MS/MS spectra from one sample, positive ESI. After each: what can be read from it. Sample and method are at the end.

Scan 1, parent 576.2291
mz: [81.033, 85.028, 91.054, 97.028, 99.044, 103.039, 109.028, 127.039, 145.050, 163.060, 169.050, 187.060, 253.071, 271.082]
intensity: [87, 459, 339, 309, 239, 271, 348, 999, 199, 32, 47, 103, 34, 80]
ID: C25H38NO14+; most likely C25H34O14 as [M+NH4]+. No structure assigned. Class: Saccharolipids. Observed at 340 s.
Annotated peaks: m/z 81.033 C5H5O+ | m/z 85.028 C4H5O2+ | m/z 91.054 C7H7+ | m/z 97.028 C5H5O2+ | m/z 99.044 C5H7O2+ | m/z 103.039 C4H7O3+ | m/z 109.028 C6H5O2+ | m/z 127.039 C6H7O3+ | m/z 145.050 C6H9O4+ | m/z 169.050 C8H9O4+ | m/z 187.060 C8H11O5+

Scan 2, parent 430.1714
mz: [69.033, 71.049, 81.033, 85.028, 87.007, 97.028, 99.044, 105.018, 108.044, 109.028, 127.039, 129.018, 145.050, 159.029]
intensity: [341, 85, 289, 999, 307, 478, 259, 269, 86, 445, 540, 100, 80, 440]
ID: C19H28NO10+; most likely C19H24O10 as [M+NH4]+. No structure assigned. Observed at 382 s.
Ranked candidates for C19H24O10 [M+NH4]+: C=CCc1ccc(OC2OC(COC(=O)CC(=O)O)C(O)C(O)C2O)c(OC)c1 0.26 | not listed 0.74
Annotated peaks: m/z 69.033 C4H5O+ | m/z 71.049 C4H7O+ | m/z 81.033 C5H5O+ | m/z 85.028 C4H5O2+ | m/z 87.007 C3H3O3+ | m/z 97.028 C5H5O2+ | m/z 99.044 C5H7O2+ | m/z 105.018 C3H5O4+ | m/z 109.028 C6H5O2+ | m/z 127.039 C6H7O3+ | m/z 129.018 C5H5O4+ | m/z 145.050 C6H9O4+ | m/z 159.029 C6H7O5+

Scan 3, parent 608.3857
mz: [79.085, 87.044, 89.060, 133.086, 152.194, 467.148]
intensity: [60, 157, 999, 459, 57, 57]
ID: C26H54O14, seen as [M+NH4]+; assigned to HO-PEG13-OH, OCCOCCOCCOCCOCCOCCOCCOCCOCCOCCOCCOCCOCCO. Class: Organooxygen compounds. Observed at 291 s.
Ranked candidates for C26H54O14 [M+NH4]+: HO-PEG13-OH, OCCOCCOCCOCCOCCOCCOCCOCCOCCOCCOCCOCCOCCO 0.95 | not listed 0.05
Annotated peaks: m/z 87.044 C4H7O2+ | m/z 89.060 C4H9O2+ from *CCOCCO | m/z 133.086 C6H13O3+ from *CCOCCOCCO

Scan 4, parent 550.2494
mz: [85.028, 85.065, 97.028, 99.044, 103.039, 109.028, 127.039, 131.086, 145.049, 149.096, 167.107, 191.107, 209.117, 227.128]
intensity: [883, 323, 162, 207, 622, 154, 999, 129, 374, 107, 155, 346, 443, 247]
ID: C24H40NO13+; most likely C24H36O13 as [M+NH4]+. No structure assigned. Class: Saccharolipids. Observed at 275 s.
Annotated peaks: m/z 85.028 C4H5O2+ | m/z 85.065 C5H9O+ | m/z 97.028 C5H5O2+ | m/z 99.044 C5H7O2+ | m/z 103.039 C4H7O3+ | m/z 109.028 C6H5O2+ | m/z 127.039 C6H7O3+ | m/z 131.086 C10H11+ | m/z 145.049 C6H9O4+ | m/z 149.096 C10H13O+ | m/z 167.107 C10H15O2+ | m/z 191.107 C12H15O2+ | m/z 209.117 C12H17O3+ | m/z 227.128 C12H19O4+

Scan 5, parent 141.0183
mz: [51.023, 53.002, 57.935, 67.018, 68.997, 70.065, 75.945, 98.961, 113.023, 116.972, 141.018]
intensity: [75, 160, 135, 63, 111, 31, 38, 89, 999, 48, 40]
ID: C6H5O4+; most likely C6H4O4 as [M+H]+. No structure assigned. Observed at 339 s.
Ranked candidates for C6H4O4 [M+H]+: 3,5-dihydroxycyclohexa-3,5-diene-1,2-dione, O=C1C=C(O)C=C(O)C1=O 0.24 | 4-hydroxy-2-oxopyran-3-carbaldehyde, O=Cc1c(O)ccoc1=O 0.14 | 3-hydroxy-4-oxopyran-2-carbaldehyde, O=Cc1occc(=O)c1O 0.04 | not listed 0.58
Annotated peaks: m/z 51.023 C4H3+ (C2H2O4 lost) | m/z 53.002 C3HO+ (C3H4O3 lost) | m/z 67.018 C4H3O+ (C2H2O3 lost) | m/z 68.997 C3HO2+ (C3H4O2 lost) | m/z 113.023 C5H5O3+ (CO lost) | m/z 141.018 precursor

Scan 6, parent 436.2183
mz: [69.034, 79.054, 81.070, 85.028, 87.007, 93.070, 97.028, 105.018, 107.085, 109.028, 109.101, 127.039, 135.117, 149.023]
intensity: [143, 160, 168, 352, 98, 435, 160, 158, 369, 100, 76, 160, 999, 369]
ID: C19H34NO10+; most likely C19H30O10 as [M+NH4]+. No structure assigned. Observed at 272 s.
Ranked candidates for C19H30O10 [M+NH4]+: CC(C)C1=CC(OC2OC(COC(=O)CC(=O)O)C(O)C(O)C2O)C(C)(O)CC1 0.10 | CC(C)C1=C(OC2OC(COC(=O)CC(=O)O)C(O)C(O)C2O)CC(C)(O)CC1 0.04 | not listed 0.86
Annotated peaks: m/z 69.034 C4H5O+ | m/z 79.054 C6H7+ | m/z 81.070 C6H9+ | m/z 85.028 C4H5O2+ | m/z 87.007 C3H3O3+ | m/z 93.070 C7H9+ | m/z 97.028 C5H5O2+ | m/z 105.018 C3H5O4+ | m/z 107.085 C8H11+ | m/z 109.028 C6H5O2+ | m/z 109.101 C8H13+ | m/z 127.039 C6H7O3+ | m/z 135.117 C10H15+ | m/z 149.023 C8H5O3+

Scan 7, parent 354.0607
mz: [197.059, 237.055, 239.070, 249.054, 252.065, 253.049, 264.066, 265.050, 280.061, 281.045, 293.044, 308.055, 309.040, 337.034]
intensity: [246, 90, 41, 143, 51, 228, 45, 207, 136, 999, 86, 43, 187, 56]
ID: Ion formula C18H12NO7+; adduct and structure open. Observed at 266 s.
Annotated peaks: m/z 197.059 C13H9O2+ (C5H3NO5 lost) | m/z 237.055 C15H9O3+ (C3H3NO4 lost) | m/z 239.070 C15H11O3+ (C3HNO4 lost) | m/z 249.054 C16H9O3+ (C2H3NO4 lost) | m/z 252.065 C15H10NO3+ (C3H2O4 lost) | m/z 253.049 C15H9O4+ (C3H3NO3 lost) | m/z 264.066 C16H10NO3+ (C2H2O4 lost) | m/z 265.050 C16H9O4+ (C2H3NO3 lost) | m/z 280.061 C16H10NO4+ (C2H2O3 lost) | m/z 281.045 C16H9O5+ (C2H3NO2 lost) | m/z 293.044 C17H9O5+ (CH3NO2 lost) | m/z 308.055 C17H10NO5+ (CH2O2 lost) | m/z 309.040 C17H9O6+ (CH3NO lost)

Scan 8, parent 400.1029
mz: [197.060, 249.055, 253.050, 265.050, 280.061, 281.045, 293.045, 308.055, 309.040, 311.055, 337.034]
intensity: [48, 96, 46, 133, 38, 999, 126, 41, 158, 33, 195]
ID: Tentative composition C20H18NO8+. Observed at 265 s.
Annotated peaks: m/z 197.060 C13H9O2+ | m/z 249.055 C16H9O3+ (C4H9NO5 lost) | m/z 253.050 C15H9O4+ (C5H9NO4 lost) | m/z 265.050 C16H9O4+ (C4H9NO4 lost) | m/z 281.045 C16H9O5+ (C4H9NO3 lost) | m/z 293.045 C17H9O5+ (C3H9NO3 lost) | m/z 308.055 C17H10NO5+ (C3H8O3 lost) | m/z 309.040 C17H9O6+ (C3H9NO2 lost)

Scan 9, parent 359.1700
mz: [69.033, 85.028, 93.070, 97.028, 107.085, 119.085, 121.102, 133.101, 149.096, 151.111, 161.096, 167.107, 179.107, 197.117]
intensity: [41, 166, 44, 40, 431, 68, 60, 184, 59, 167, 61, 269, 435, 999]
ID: C17H27O8+; most likely C17H26O8 as [M+H]+. No structure assigned. Observed at 267 s.
Annotated peaks: m/z 69.033 C4H5O+ | m/z 85.028 C4H5O2+ | m/z 93.070 C7H9+ | m/z 107.085 C8H11+ | m/z 119.085 C9H11+ | m/z 121.102 C9H13+ | m/z 133.101 C10H13+ | m/z 149.096 C10H13O+ | m/z 151.111 C10H15O+ | m/z 161.096 C11H13O+ (C6H14O7 lost) | m/z 167.107 C10H15O2+ (C7H12O6 lost) | m/z 179.107 C11H15O2+ (C6H12O6 lost) | m/z 197.117 C11H17O3+ (C6H10O5 lost)

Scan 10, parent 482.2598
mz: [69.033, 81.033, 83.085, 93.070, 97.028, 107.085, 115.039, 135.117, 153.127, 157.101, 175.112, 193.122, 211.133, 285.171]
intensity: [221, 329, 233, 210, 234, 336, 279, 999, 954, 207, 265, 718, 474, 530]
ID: Ion formula C21H40NO11+; adduct and structure open. Observed at 290 s.
Annotated peaks: m/z 69.033 C4H5O+ | m/z 81.033 C5H5O+ | m/z 83.085 C6H11+ | m/z 93.070 C7H9+ | m/z 97.028 C5H5O2+ | m/z 107.085 C8H11+ | m/z 115.039 C5H7O3+ | m/z 135.117 C10H15+ | m/z 153.127 C10H17O+ | m/z 157.101 C12H13+ | m/z 175.112 C12H15O+ | m/z 193.122 C12H17O2+ | m/z 211.133 C12H19O3+ | m/z 285.171 C18H23NO2+•

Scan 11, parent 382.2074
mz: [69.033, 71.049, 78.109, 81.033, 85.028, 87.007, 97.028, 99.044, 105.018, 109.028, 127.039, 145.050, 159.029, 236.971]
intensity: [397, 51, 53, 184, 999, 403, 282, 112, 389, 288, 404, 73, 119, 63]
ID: C16H32NO9+; most likely C16H28O9 as [M+NH4]+. No structure assigned. Class: Fatty Acyls. Observed at 399 s.
Annotated peaks: m/z 69.033 C4H5O+ | m/z 71.049 C4H7O+ | m/z 81.033 C5H5O+ | m/z 85.028 C4H5O2+ | m/z 87.007 C3H3O3+ | m/z 97.028 C5H5O2+ | m/z 99.044 C5H7O2+ | m/z 105.018 C3H5O4+ | m/z 109.028 C6H5O2+ | m/z 127.039 C6H7O3+ | m/z 145.050 C6H9O4+ | m/z 159.029 C6H7O5+

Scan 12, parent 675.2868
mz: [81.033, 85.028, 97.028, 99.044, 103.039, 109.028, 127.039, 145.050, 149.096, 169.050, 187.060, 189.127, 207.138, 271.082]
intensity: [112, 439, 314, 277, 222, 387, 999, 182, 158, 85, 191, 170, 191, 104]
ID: Ion formula C31H47O16+; adduct and structure open. Observed at 327 s.
Annotated peaks: m/z 81.033 C5H5O+ | m/z 85.028 C4H5O2+ | m/z 97.028 C5H5O2+ | m/z 99.044 C5H7O2+ | m/z 103.039 C4H7O3+ | m/z 109.028 C6H5O2+ | m/z 127.039 C6H7O3+ | m/z 145.050 C6H9O4+ | m/z 149.096 C10H13O+ | m/z 169.050 C8H9O4+ | m/z 187.060 C8H11O5+ | m/z 189.127 C13H17O+ | m/z 207.138 C13H19O2+

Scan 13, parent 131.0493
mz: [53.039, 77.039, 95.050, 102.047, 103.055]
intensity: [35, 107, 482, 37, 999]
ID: Ion formula C9H7O+; adduct and structure open. Observed at 351 s.
Annotated peaks: m/z 77.039 C6H5+ (C3H2O lost) | m/z 103.055 C8H7+ (CO lost)

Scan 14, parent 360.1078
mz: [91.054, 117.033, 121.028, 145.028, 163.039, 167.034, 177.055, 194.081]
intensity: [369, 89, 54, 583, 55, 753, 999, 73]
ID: Tentative composition C18H18NO7+. Observed at 263 s.
Annotated peaks: m/z 91.054 C7H7+ | m/z 117.033 C8H5O+ | m/z 121.028 C7H5O2+ | m/z 145.028 C9H5O2+ | m/z 163.039 C9H7O3+ (C9H11NO4 lost) | m/z 167.034 C8H7O4+ (C10H11NO3 lost) | m/z 177.055 C10H9O3+ (C8H9NO4 lost) | m/z 194.081 C10H12NO3+ (C8H6O4 lost)

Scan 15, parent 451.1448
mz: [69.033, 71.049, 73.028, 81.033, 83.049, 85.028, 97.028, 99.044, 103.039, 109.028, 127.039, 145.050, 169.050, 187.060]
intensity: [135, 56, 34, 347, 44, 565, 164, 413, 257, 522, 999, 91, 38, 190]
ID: Ion formula C18H27O13+; adduct and structure open. Observed at 339 s.
Annotated peaks: m/z 69.033 C4H5O+ | m/z 71.049 C4H7O+ | m/z 81.033 C5H5O+ | m/z 83.049 C5H7O+ | m/z 85.028 C4H5O2+ | m/z 97.028 C5H5O2+ | m/z 99.044 C5H7O2+ | m/z 103.039 C4H7O3+ | m/z 109.028 C6H5O2+ | m/z 127.039 C6H7O3+ | m/z 145.050 C6H9O4+ | m/z 187.060 C8H11O5+

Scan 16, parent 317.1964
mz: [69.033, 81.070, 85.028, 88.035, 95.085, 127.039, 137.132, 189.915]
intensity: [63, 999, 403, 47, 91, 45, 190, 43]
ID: C16H29O6+; most likely C16H28O6 as [M+H]+. No structure assigned. Observed at 370 s.
Annotated peaks: m/z 69.033 C4H5O+ | m/z 81.070 C6H9+ | m/z 85.028 C4H5O2+ | m/z 95.085 C7H11+ | m/z 127.039 C6H7O3+ (C10H22O3 lost) | m/z 137.132 C10H17+ (C6H12O6 lost)

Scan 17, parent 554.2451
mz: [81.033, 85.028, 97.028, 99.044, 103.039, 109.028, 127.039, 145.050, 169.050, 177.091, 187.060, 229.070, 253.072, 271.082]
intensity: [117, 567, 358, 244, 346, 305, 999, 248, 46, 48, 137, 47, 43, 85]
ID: C23H40NO14+; most likely C23H36O14 as [M+NH4]+. No structure assigned. Observed at 325 s.
Annotated peaks: m/z 81.033 C5H5O+ | m/z 85.028 C4H5O2+ | m/z 97.028 C5H5O2+ | m/z 99.044 C5H7O2+ | m/z 103.039 C4H7O3+ | m/z 109.028 C6H5O2+ | m/z 127.039 C6H7O3+ | m/z 145.050 C6H9O4+ | m/z 169.050 C8H9O4+ | m/z 177.091 C11H13O2+ | m/z 187.060 C8H11O5+ | m/z 229.070 C10H13O6+ | m/z 271.082 C12H15O7+

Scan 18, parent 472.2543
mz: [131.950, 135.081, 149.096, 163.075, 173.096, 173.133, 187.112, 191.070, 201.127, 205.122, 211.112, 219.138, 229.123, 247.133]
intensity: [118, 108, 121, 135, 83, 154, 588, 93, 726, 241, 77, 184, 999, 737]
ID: C23H38NO9+; most likely C23H34O9 as [M+NH4]+. No structure assigned. Class: Prenol lipids. Observed at 299 s.
Annotated peaks: m/z 135.081 C9H11O+ | m/z 149.096 C10H13O+ | m/z 163.075 C10H11O2+ | m/z 173.096 C12H13O+ | m/z 173.133 C13H17+ | m/z 187.112 C13H15O+ | m/z 191.070 C11H11O3+ | m/z 201.127 C14H17O+ | m/z 205.122 C13H17O2+ | m/z 211.112 C15H15O+ | m/z 219.138 C14H19O2+ | m/z 229.123 C15H17O2+ | m/z 247.133 C15H19O3+

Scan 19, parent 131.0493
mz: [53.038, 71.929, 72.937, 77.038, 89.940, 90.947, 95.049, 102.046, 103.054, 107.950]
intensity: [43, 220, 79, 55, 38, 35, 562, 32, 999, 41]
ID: Ion formula C9H7O+; adduct and structure open. Observed at 320 s.
Annotated peaks: m/z 77.038 C6H5+ (C3H2O lost) | m/z 103.054 C8H7+ (CO lost)

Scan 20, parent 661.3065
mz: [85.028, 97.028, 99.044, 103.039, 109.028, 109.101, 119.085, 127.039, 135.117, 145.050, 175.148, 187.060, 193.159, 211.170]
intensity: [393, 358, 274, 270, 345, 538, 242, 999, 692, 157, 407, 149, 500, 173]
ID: Ion formula C31H49O15+; adduct and structure open. Observed at 399 s.
Annotated peaks: m/z 85.028 C4H5O2+ | m/z 97.028 C5H5O2+ | m/z 99.044 C5H7O2+ | m/z 103.039 C4H7O3+ | m/z 109.028 C6H5O2+ | m/z 109.101 C8H13+ | m/z 119.085 C9H11+ | m/z 127.039 C6H7O3+ | m/z 135.117 C10H15+ | m/z 145.050 C6H9O4+ | m/z 175.148 C13H19+ | m/z 187.060 C8H11O5+ | m/z 193.159 C13H21O+ | m/z 211.170 C13H23O2+

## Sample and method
Source: Piper
Mass spectrometer: Orbitrap ID-X
Preparation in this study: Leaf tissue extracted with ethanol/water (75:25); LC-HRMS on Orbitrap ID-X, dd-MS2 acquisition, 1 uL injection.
Extract: ethanol/water 75:25
Material: leaf
Method: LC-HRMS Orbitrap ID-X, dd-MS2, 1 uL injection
Dataset: Piper Plants LC-HRMS Screening
Repository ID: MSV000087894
